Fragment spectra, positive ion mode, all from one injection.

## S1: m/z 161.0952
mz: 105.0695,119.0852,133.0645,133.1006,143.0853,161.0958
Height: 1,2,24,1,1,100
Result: Composition C11H13O+; not identified further. RT = 7.3 min.
Fragment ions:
- m/z 119.0852 C9H11+ (loss of C2H2O)
- m/z 133.0645 C9H9O+ (loss of C2H4)
- m/z 133.1006 C10H13+ (loss of CO)
- m/z 143.0853 C11H11+ (loss of H2O)
- m/z 161.0958 C11H13O+ (precursor)

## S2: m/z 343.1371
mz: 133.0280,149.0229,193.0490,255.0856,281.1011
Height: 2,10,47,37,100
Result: Ion C16H23O8+, likely [M+H]+ of C16H22O8; structure open. RT = 7.4 min.
Structure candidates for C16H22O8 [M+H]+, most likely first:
- bis[2-(2-hydroxyethoxy)ethyl] benzene-1,3-dicarboxylate, O=C(OCCOCCO)c1cccc(C(=O)OCCOCCO)c1 (11%)
- bis[2-(2-hydroxyethoxy)ethyl] benzene-1,4-dicarboxylate, O=C(OCCOCCO)c1ccc(C(=O)OCCOCCO)cc1 (10%)
- not listed (79%)
Fragment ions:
- m/z 149.0229 C8H5O3+ (loss of C8H18O5)
- m/z 193.0490 C10H9O4+ (loss of C6H14O4)
- m/z 255.0856 C12H15O6+ (loss of C4H8O2)
- m/z 281.1011 C14H17O6+ (loss of C2H6O2)

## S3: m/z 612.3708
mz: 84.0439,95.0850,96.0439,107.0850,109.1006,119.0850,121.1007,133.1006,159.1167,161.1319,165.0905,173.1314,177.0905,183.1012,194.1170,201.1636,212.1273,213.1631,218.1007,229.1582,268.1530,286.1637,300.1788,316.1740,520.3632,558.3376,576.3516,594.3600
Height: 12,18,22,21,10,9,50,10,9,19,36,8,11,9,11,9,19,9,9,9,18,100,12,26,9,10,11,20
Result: Composition C32H54NO10+; not identified further. RT = 7.4 min.
Fragment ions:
- m/z 84.0439 C4H6NO+
- m/z 95.0850 C7H11+
- m/z 96.0439 C5H6NO+
- m/z 107.0850 C8H11+
- m/z 109.1006 C8H13+
- m/z 119.0850 C9H11+
- m/z 121.1007 C9H13+
- m/z 133.1006 C10H13+
- m/z 159.1167 C12H15+
- m/z 161.1319 C12H17+
- m/z 165.0905 C10H13O2+
- m/z 173.1314 C13H17+
- m/z 177.0905 C11H13O2+
- m/z 183.1012 C10H15O3+
- m/z 194.1170 C11H16NO2+
- m/z 201.1636 C15H21+
- m/z 212.1273 C11H18NO3+
- m/z 213.1631 C16H21+
- m/z 218.1007 C9H16NO5+
- m/z 229.1582 C16H21O+
- m/z 268.1530 C14H22NO4+
- m/z 286.1637 C14H24NO5+
- m/z 300.1788 C15H26NO5+
- m/z 316.1740 C15H26NO6+
- m/z 576.3516 C32H50NO8+ (loss of 2 H2O)
- m/z 594.3600 C32H52NO9+ (loss of H2O)

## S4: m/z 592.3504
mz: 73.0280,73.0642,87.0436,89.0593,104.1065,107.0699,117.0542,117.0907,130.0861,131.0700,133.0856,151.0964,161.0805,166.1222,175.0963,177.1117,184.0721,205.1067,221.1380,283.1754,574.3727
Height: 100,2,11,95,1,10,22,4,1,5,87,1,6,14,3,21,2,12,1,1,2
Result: Ion C25H54NO14+, likely [M+NH4]+ of C25H50O14; structure open. RT = 7.4 min.
Structure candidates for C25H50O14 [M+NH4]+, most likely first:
- O=COCCOCCOCCOCCOCCOCCOCCOCCOCCOCCOCCOCCO (in silico) (19%)
- COC(=O)COCCOCCOCCOCCOCCOCCOCCOCCOCCOCCOCCO (5%)
- O=C(O)CCOCCOCCOCCOCCOCCOCCOCCOCCOCCOCCOCCO (4%)
- not listed (72%)
Fragment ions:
- m/z 73.0280 C3H5O2+
- m/z 87.0436 C4H7O2+
- m/z 89.0593 C4H9O2+
- m/z 107.0699 C4H11O3+
- m/z 117.0542 C5H9O3+
- m/z 131.0700 C6H11O3+
- m/z 133.0856 C6H13O3+
- m/z 161.0805 C7H13O4+
- m/z 166.1222 C10H16NO+
- m/z 177.1117 C8H17O4+
- m/z 205.1067 C9H17O5+

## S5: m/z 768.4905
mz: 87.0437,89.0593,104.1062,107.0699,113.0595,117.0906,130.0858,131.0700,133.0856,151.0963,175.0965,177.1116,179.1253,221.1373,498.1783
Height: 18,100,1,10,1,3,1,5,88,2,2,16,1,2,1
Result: Ion C34H74NO17+, likely [M+NH4]+ of C34H70O17; structure open. RT = 7.5 min.
Structure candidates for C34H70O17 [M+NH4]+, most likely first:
- CCC(CO)(COCCOCCOCCOCCOCCOCCOCCO)COCCOCCOCCOCCOCCOCCOCCO (in silico) (7%)
- CCC(COCCOCCOCCOCCO)(COCCOCCOCCOCCOCCO)COCCOCCOCCOCCOCCO (in silico) (4%)
- not listed (89%)
Fragment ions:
- m/z 87.0437 C4H7O2+
- m/z 89.0593 C4H9O2+
- m/z 107.0699 C4H11O3+
- m/z 131.0700 C6H11O3+
- m/z 133.0856 C6H13O3+
- m/z 177.1116 C8H17O4+

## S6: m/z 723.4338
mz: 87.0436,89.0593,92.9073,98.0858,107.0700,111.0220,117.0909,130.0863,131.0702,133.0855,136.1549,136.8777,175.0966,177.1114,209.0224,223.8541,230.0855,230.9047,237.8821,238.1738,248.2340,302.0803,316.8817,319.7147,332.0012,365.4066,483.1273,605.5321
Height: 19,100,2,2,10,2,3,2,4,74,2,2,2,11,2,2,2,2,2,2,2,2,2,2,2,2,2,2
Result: [M+H]+ of C32H66O17: HO-PEG16-OH, OCCOCCOCCOCCOCCOCCOCCOCCOCCOCCOCCOCCOCCOCCOCCOCCO. Likely class: Organooxygen compounds. RT = 7.6 min.
Structure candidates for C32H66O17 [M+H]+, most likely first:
- HO-PEG16-OH, OCCOCCOCCOCCOCCOCCOCCOCCOCCOCCOCCOCCOCCOCCOCCOCCO (93%)
- not listed (7%)
Fragment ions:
- m/z 87.0436 C4H7O2+
- m/z 89.0593 C4H9O2+ (piece *CCOCCO)
- m/z 107.0700 C4H11O3+ (piece *OCCOCCO)
- m/z 131.0702 C6H11O3+
- m/z 133.0855 C6H13O3+ (piece *CCOCCOCCO)
- m/z 177.1114 C8H17O4+ (piece *CCOCCOCCOCCO)

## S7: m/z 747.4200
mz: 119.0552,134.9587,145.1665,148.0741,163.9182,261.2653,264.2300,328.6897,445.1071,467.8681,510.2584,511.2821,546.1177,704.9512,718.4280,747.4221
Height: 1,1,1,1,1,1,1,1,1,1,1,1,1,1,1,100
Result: Unknown. RT = 7.6 min

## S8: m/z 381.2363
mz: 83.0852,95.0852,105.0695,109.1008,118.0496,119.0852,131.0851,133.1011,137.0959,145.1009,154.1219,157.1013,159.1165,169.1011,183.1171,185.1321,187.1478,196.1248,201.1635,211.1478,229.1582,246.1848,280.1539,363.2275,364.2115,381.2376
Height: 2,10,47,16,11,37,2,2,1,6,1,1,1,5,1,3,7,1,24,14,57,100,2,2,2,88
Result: Formula C20H32N2O5 ([M+H]+), rings plus double bonds: 6. No structure assigned. RT = 7.6 min.
Fragment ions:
- m/z 95.0852 C7H11+
- m/z 105.0695 C8H9+
- m/z 109.1008 C8H13+
- m/z 118.0496 C4H8NO3+
- m/z 119.0852 C9H11+
- m/z 145.1009 C11H13+
- m/z 169.1011 C13H13+
- m/z 187.1478 C14H19+ (loss of C6H14N2O5)
- m/z 201.1635 C15H21+ (loss of C5H12N2O5)
- m/z 229.1582 C16H21O+ (loss of C4H12N2O4)
- m/z 246.1848 C16H24NO+ (loss of C4H9NO4)
- m/z 381.2376 C20H33N2O5+ (precursor)

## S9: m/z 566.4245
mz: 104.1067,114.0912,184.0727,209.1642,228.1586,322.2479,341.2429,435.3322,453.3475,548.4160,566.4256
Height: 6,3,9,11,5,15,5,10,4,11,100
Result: Formula C30H55N5O5 ([M+H]+), rings plus double bonds: 6. No structure assigned. RT = 7.7 min.
Fragment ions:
- m/z 104.1067 C5H14NO+
- m/z 114.0912 C6H12NO+
- m/z 184.0727 C9H12O4+•
- m/z 209.1642 C12H21N2O+
- m/z 228.1586 C12H22NO3+
- m/z 322.2479 C18H32N3O2+
- m/z 341.2429 C18H33N2O4+
- m/z 435.3322 C24H43N4O3+ (loss of C6H13NO2)
- m/z 548.4160 C30H54N5O4+ (loss of H2O)
- m/z 566.4256 C30H56N5O5+ (precursor)

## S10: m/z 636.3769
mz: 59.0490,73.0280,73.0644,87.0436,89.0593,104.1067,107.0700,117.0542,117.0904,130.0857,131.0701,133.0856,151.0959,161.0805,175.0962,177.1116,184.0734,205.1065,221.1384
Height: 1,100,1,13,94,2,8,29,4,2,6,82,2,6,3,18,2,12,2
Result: Ion C27H58NO15+, likely [M+NH4]+ of C27H54O15; structure open. RT = 7.8 min.
Structure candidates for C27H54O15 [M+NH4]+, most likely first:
- O=C(O)CCOCCOCCOCCOCCOCCOCCOCCOCCOCCOCCOCCOCCO (16%)
- O=COCCOCCOCCOCCOCCOCCOCCOCCOCCOCCOCCOCCOCCO (in silico) (11%)
- COC(=O)COCCOCCOCCOCCOCCOCCOCCOCCOCCOCCOCCOCCO (7%)
- not listed (66%)
Fragment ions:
- m/z 73.0280 C3H5O2+
- m/z 87.0436 C4H7O2+
- m/z 89.0593 C4H9O2+
- m/z 107.0700 C4H11O3+
- m/z 117.0542 C5H9O3+
- m/z 131.0701 C6H11O3+
- m/z 133.0856 C6H13O3+
- m/z 161.0805 C7H13O4+
- m/z 177.1116 C8H17O4+
- m/z 205.1065 C9H17O5+

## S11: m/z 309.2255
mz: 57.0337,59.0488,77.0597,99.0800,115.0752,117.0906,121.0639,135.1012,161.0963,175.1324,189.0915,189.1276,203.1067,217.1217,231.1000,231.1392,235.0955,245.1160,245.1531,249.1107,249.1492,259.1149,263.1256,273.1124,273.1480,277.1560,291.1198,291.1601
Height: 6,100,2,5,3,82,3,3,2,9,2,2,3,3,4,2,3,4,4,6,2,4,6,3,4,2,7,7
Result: Ion C15H33O6+, likely [M+H]+ of C15H32O6; structure open. RT = 7.8 min.
Structure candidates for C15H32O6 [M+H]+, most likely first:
- PPG (5), CC(O)COC(C)COC(C)COC(C)COC(C)CO (30%)
- CC(O)COCC(C)OC(C)COCC(C)OC(C)CO (4%)
- CC(O)COC(C)COCC(C)OCC(C)OCC(C)O (4%)
- not listed (62%)
Fragment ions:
- m/z 57.0337 C3H5O+
- m/z 59.0488 C3H7O+
- m/z 99.0800 C6H11O+
- m/z 117.0906 C6H13O2+ (loss of C9H20O4)
- m/z 175.1324 C9H19O3+ (loss of C6H14O3)

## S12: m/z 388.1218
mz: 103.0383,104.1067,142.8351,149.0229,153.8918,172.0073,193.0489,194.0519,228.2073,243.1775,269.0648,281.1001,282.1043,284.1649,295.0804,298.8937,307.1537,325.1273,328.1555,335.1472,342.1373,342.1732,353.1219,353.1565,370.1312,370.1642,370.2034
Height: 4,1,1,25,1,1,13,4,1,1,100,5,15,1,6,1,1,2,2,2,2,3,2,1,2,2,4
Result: Ion C16H22NO10+, likely [M+NH4]+ of C16H18O10; structure open. RT = 7.8 min.
Fragment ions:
- m/z 149.0229 C8H5O3+
- m/z 193.0489 C10H9O4+ (loss of C6H13NO6)
- m/z 269.0648 C12H13O7+ (loss of C4H9NO3)
- m/z 281.1001 C14H17O6+ (loss of C2H5NO4)
- m/z 295.0804 C14H15O7+ (loss of C2H7NO3)

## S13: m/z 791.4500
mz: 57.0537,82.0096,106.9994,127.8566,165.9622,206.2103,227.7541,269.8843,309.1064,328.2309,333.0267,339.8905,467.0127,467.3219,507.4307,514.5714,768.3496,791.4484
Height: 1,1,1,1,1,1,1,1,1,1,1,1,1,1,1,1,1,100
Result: Unknown. RT = 7.8 min

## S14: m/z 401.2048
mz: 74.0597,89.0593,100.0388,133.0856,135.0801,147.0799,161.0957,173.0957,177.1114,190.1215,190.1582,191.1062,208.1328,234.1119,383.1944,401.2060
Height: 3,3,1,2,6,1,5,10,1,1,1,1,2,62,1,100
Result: Ion C22H29N2O5+, likely [M+H]+ of C22H28N2O5; structure open. RT = 7.9 min.
Structure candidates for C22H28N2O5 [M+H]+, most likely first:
- CC(Cc1ccc(OCC2CNC(=O)O2)cc1)NCC(O)COc1ccccc1 (in silico) (20%)
- not listed (80%)
Fragment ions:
- m/z 74.0597 C3H8NO+
- m/z 135.0801 C9H11O+
- m/z 161.0957 C11H13O+
- m/z 173.0957 C12H13O+
- m/z 234.1119 C13H16NO3+ (loss of C9H13NO2)
- m/z 401.2060 C22H29N2O5+ (precursor)

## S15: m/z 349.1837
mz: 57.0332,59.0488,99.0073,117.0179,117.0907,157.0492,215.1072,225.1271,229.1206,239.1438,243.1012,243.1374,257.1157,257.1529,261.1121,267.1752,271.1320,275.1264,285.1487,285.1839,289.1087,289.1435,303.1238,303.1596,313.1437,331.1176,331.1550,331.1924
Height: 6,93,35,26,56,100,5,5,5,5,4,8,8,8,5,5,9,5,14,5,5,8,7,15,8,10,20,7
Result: Ion C16H29O8+, likely [M+H]+ of C16H28O8; structure open. RT = 8.0 min.
Fragment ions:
- m/z 57.0332 C3H5O+
- m/z 59.0488 C3H7O+
- m/z 99.0073 C4H3O3+
- m/z 117.0179 C4H5O4+
- m/z 117.0907 C6H13O2+
- m/z 157.0492 C7H9O4+ (loss of C9H20O4)
- m/z 229.1206 C15H17O2+ (loss of CH12O6)
- m/z 261.1121 C15H17O4+ (loss of CH12O4)

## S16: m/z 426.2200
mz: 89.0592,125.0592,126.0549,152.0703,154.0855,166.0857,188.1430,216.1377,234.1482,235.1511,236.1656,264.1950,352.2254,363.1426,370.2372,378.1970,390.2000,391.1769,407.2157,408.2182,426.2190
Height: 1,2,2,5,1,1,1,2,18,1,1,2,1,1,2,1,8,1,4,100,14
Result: No confident match or formula. RT = 8.0 min

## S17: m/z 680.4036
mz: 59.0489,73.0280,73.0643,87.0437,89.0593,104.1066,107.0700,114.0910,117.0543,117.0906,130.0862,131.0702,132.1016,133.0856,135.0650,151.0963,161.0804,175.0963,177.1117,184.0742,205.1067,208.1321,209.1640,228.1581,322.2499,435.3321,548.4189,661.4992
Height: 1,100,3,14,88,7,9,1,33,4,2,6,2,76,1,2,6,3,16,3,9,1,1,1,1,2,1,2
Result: Ion C29H62NO16+, likely [M+NH4]+ of C29H58O16; structure open. RT = 8.1 min.
Structure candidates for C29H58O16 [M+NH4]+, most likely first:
- O=COCCOCCOCCOCCOCCOCCOCCOCCOCCOCCOCCOCCOCCOCCO (in silico) (18%)
- O=C(O)CCOCCOCCOCCOCCOCCOCCOCCOCCOCCOCCOCCOCCOCCO (7%)
- COC(=O)COCCOCCOCCOCCOCCOCCOCCOCCOCCOCCOCCOCCOCCO (4%)
- not listed (71%)
Fragment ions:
- m/z 73.0280 C3H5O2+
- m/z 87.0437 C4H7O2+
- m/z 89.0593 C4H9O2+
- m/z 107.0700 C4H11O3+
- m/z 117.0543 C5H9O3+
- m/z 131.0702 C6H11O3+
- m/z 133.0856 C6H13O3+
- m/z 161.0804 C7H13O4+
- m/z 177.1117 C8H17O4+
- m/z 205.1067 C9H17O5+

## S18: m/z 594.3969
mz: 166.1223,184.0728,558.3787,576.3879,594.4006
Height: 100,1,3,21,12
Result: Composition C33H56NO8+; not identified further. RT = 8.1 min.
Fragment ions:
- m/z 166.1223 C10H16NO+
- m/z 576.3879 C33H54NO7+ (loss of H2O)
- m/z 594.4006 C33H56NO8+ (precursor)

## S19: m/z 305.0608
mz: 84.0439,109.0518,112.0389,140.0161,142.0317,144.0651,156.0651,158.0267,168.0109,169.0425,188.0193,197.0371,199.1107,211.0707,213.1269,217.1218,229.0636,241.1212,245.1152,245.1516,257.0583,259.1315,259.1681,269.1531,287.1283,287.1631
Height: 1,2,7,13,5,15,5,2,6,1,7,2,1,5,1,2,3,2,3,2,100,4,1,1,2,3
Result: Composition C11H17N2O4S2+; not identified further. RT = 8.3 min.
Fragment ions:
- m/z 112.0389 C5H6NO2+ (loss of C6H11NO2S2)
- m/z 140.0161 C6H6NOS+ (loss of C5H11NO3S)
- m/z 142.0317 C6H8NOS+ (loss of C5H9NO3S)
- m/z 144.0651 C6H10NO3+ (loss of C5H7NOS2)
- m/z 156.0651 C7H10NO3+ (loss of C4H7NOS2)
- m/z 168.0109 C7H6NO2S+ (loss of C4H11NO2S)
- m/z 188.0193 C7H10NOS2+ (loss of C4H7NO3)
- m/z 211.0707 C9H11N2O4+ (loss of C2H6S2)
- m/z 257.0583 C10H13N2O4S+ (loss of CH4S)

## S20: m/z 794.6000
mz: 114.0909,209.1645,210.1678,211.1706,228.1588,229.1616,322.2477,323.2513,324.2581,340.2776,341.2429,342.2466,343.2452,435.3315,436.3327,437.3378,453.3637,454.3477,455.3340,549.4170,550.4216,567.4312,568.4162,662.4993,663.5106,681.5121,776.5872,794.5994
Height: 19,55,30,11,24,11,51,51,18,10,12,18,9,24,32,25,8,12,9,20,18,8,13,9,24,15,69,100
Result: Unassigned. RT = 8.3 min

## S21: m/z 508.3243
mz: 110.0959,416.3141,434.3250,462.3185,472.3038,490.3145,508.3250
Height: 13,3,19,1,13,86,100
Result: Composition C28H46NO7+; not identified further. RT = 8.3 min.
Fragment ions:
- m/z 110.0959 C7H12N+
- m/z 434.3250 C26H44NO4+ (loss of C2H2O3)
- m/z 472.3038 C28H42NO5+ (loss of 2 H2O)
- m/z 490.3145 C28H44NO6+ (loss of H2O)
- m/z 508.3250 C28H46NO7+ (precursor)

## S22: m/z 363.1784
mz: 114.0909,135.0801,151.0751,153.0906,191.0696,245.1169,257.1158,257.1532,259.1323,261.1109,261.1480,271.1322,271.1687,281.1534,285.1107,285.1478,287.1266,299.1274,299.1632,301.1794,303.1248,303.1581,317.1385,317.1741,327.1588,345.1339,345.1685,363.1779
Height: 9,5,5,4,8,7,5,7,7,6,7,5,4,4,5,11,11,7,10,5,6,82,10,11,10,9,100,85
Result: Ion C20H27O6+, likely [M+H]+ of C20H26O6; structure open. RT = 8.4 min.
Fragment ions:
- m/z 135.0801 C9H11O+
- m/z 151.0751 C9H11O2+
- m/z 153.0906 C9H13O2+
- m/z 191.0696 C11H11O3+ (loss of C9H16O3)
- m/z 245.1169 C15H17O3+ (loss of C5H10O3)
- m/z 257.1158 C16H17O3+ (loss of C4H10O3)
- m/z 257.1532 C17H21O2+ (loss of C3H6O4)
- m/z 259.1323 C16H19O3+ (loss of C4H8O3)
- m/z 261.1109 C15H17O4+ (loss of C5H10O2)
- m/z 261.1480 C16H21O3+ (loss of C4H6O3)
- m/z 271.1322 C17H19O3+ (loss of C3H8O3)
- m/z 271.1687 C18H23O2+ (loss of C2H4O4)
- m/z 281.1534 C19H21O2+ (loss of CH6O4)
- m/z 285.1107 C17H17O4+ (loss of C3H10O2)
- m/z 285.1478 C18H21O3+ (loss of C2H6O3)
- m/z 287.1266 C17H19O4+ (loss of C3H8O2)
- m/z 299.1274 C18H19O4+ (loss of C2H8O2)
- m/z 299.1632 C19H23O3+ (loss of CH2O2 + H2O)
- m/z 301.1794 C19H25O3+ (loss of CH2O3)
- m/z 303.1581 C18H23O4+ (loss of C2H4O2)
- m/z 317.1741 C19H25O4+ (loss of CH2O2)
- m/z 327.1588 C20H23O4+ (loss of 2 H2O)
- m/z 345.1685 C20H25O5+ (loss of H2O)
- m/z 363.1779 C20H27O6+ (precursor)

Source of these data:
Source given for the study: environmental samples
Acquired on: LTQ Orbitrap Elite
Preparation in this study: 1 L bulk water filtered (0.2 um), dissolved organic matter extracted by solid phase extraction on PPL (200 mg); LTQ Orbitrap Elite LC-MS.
Extract: solid phase extraction, PPL 200 mg
Material: bulk seawater dissolved organic matter
Project: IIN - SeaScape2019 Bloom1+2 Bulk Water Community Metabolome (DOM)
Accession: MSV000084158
